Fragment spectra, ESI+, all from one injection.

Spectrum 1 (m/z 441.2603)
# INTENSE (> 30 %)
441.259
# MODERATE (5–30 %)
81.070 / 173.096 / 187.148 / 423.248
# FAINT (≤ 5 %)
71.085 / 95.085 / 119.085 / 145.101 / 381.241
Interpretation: C25H38NaO5+; most likely C25H38O5 as [M+Na]+. No structure assigned. Retention 343 s.
Fragment ions: m/z 71.085 C5H11+; m/z 81.070 C6H9+; m/z 95.085 C7H11+; m/z 119.085 C9H11+; m/z 145.101 C11H13+; m/z 173.096 C12H13O+; m/z 187.148 C14H19+; m/z 381.241 C25H33O3+; m/z 423.248 C25H36NaO4+; m/z 441.259 C25H38NaO5+ precursor

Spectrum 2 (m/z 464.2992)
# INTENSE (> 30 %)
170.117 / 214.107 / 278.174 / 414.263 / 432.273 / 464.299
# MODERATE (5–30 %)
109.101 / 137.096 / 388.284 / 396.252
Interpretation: The ion is C26H42NO6+. Retention 392 s.
Fragment ions: m/z 109.101 C8H13+; m/z 137.096 C9H13O+; m/z 170.117 C9H16NO2+; m/z 214.107 C10H16NO4+; m/z 278.174 C16H24NO3+; m/z 388.284 C24H38NO3+; m/z 396.252 C25H34NO3+; m/z 414.263 C25H36NO4+; m/z 432.273 C25H38NO5+; m/z 464.299 C26H42NO6+ precursor

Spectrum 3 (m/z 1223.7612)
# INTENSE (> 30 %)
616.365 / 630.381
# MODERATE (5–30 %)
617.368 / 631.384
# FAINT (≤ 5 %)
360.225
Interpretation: No annotation. Retention 346 s.

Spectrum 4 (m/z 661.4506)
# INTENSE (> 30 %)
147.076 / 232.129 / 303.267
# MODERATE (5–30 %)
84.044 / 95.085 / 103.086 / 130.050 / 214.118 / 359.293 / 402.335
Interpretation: C36H61N4O7+; most likely C36H60N4O7 as [M+H]+. No structure assigned. Class: Peptidomimetics. Retention 427 s.
Possible structures for C36H60N4O7 [M+H]+ (probability): CCCCCCC(C)CCC=C(C)C=CC(=O)C(C)CCC1OC(=O)C(CCC(N)=O)NC(=O)C(C)CNC(=O)C(C)NC(=O)C1C (in silico), p=13%; C=C1NC(=O)C(C)C(CCC(C)C(=O)C=CC(C)CCC(C)CCCCCCC)OC(=O)C(CCC(N)=O)NC(=O)C(C)CNC1=O (in silico), p=3%; something else, p=84%
Fragment ions: m/z 84.044 C4H6NO+; m/z 95.085 C7H11+; m/z 103.086 C4H11N2O+; m/z 130.050 C5H8NO3+; m/z 147.076 C5H11N2O3+; m/z 214.118 C9H16N3O3+; m/z 232.129 C9H18N3O4+; m/z 303.267 C21H35O+; m/z 359.293 C24H39O2+; m/z 402.335 C26H44NO2+

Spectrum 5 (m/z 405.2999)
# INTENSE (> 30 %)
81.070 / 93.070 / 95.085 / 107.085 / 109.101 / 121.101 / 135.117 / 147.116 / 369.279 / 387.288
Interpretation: The ion is C25H41O4+. Retention 321 s.
Fragment ions: m/z 81.070 C6H9+; m/z 93.070 C7H9+; m/z 95.085 C7H11+; m/z 107.085 C8H11+; m/z 109.101 C8H13+; m/z 121.101 C9H13+; m/z 135.117 C10H15+; m/z 147.116 C11H15+; m/z 369.279 C25H37O2+; m/z 387.288 C25H39O3+

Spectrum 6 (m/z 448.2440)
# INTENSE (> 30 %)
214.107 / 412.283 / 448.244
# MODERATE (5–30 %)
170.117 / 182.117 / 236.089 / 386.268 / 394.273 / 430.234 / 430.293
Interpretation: The ion is C26H35NNaO4+. This ion alone may not settle the call. Retention 417 s.
Fragment ions: m/z 170.117 C9H16NO2+; m/z 182.117 C10H16NO2+; m/z 214.107 C10H16NO4+; m/z 236.089 C10H15NNaO4+; m/z 430.234 C26H33NNaO3+; m/z 448.244 C26H35NNaO4+ precursor

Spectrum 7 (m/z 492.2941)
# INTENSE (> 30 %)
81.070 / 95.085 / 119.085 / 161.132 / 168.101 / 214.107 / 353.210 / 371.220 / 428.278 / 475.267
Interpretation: The ion is C27H42NO7+. Retention 348 s.
Fragment ions: m/z 81.070 C6H9+; m/z 95.085 C7H11+; m/z 119.085 C9H11+; m/z 161.132 C12H17+; m/z 168.101 C9H14NO2+; m/z 214.107 C10H16NO4+; m/z 371.220 C23H31O4+; m/z 428.278 C26H38NO4+; m/z 475.267 C27H39O7+

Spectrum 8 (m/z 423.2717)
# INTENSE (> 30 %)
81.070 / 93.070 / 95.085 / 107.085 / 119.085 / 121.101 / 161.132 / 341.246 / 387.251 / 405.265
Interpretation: Best ion formula, uncertain: C24H39O6+. This ion alone may not settle the call. Retention 309 s.
Fragment ions: m/z 81.070 C6H9+; m/z 93.070 C7H9+; m/z 95.085 C7H11+; m/z 107.085 C8H11+; m/z 119.085 C9H11+; m/z 121.101 C9H13+; m/z 161.132 C12H17+; m/z 341.246 C23H33O2+; m/z 387.251 C24H35O4+

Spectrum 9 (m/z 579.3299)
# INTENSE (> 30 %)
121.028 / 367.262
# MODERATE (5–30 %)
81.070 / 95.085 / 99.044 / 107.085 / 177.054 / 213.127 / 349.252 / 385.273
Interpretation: Best ion formula, uncertain: C35H47O7+. Retention 389 s.
Fragment ions: m/z 81.070 C6H9+; m/z 95.085 C7H11+; m/z 99.044 C5H7O2+; m/z 107.085 C8H11+; m/z 121.028 C7H5O2+; m/z 177.054 C10H9O3+; m/z 213.127 C15H17O+; m/z 349.252 C25H33O+; m/z 367.262 C25H35O2+; m/z 385.273 C25H37O3+

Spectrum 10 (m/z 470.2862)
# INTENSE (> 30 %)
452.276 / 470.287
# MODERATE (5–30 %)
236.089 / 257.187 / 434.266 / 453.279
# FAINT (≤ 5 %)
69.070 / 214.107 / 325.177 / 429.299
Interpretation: C26H41NNaO5+; most likely C26H41NO5 as [M+Na]+. No structure assigned. Retention 422 s.
Fragment ions: m/z 69.070 C5H9+; m/z 214.107 C10H16NO4+; m/z 236.089 C10H15NNaO4+; m/z 257.187 C16H26NaO+; m/z 325.177 C19H26NaO3+; m/z 452.276 C26H39NNaO4+; m/z 470.287 C26H41NNaO5+ precursor

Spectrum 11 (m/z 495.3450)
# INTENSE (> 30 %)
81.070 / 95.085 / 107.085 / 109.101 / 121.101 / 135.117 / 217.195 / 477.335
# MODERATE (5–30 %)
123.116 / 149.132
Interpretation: The ion is C32H47O4+. Class: Prenol lipids. Retention 449 s.
Fragment ions: m/z 81.070 C6H9+; m/z 95.085 C7H11+; m/z 107.085 C8H11+; m/z 109.101 C8H13+; m/z 121.101 C9H13+; m/z 123.116 C9H15+; m/z 135.117 C10H15+; m/z 149.132 C11H17+; m/z 217.195 C16H25+; m/z 477.335 C32H45O3+

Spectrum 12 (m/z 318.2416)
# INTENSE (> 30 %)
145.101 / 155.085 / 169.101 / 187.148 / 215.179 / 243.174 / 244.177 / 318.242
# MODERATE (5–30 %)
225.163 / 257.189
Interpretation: The ion is C20H32NO2+. This ion alone may not settle the call. Retention 411 s.
Fragment ions: m/z 145.101 C11H13+; m/z 155.085 C12H11+; m/z 169.101 C13H13+; m/z 187.148 C14H19+; m/z 215.179 C16H23+; m/z 225.163 C17H21+; m/z 243.174 C17H23O+; m/z 257.189 C18H25O+; m/z 318.242 C20H32NO2+ precursor

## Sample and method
Species: Alternaria
Acquired on: Q Exactive
Study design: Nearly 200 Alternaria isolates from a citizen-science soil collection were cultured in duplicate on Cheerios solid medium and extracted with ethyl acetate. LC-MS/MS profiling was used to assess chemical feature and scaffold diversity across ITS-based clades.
Extract: ethyl acetate
Method: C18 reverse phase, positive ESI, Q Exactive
Time: 3 weeks
Material: fungal culture extract
Study: Chemical and Genetic Fungal Diversity
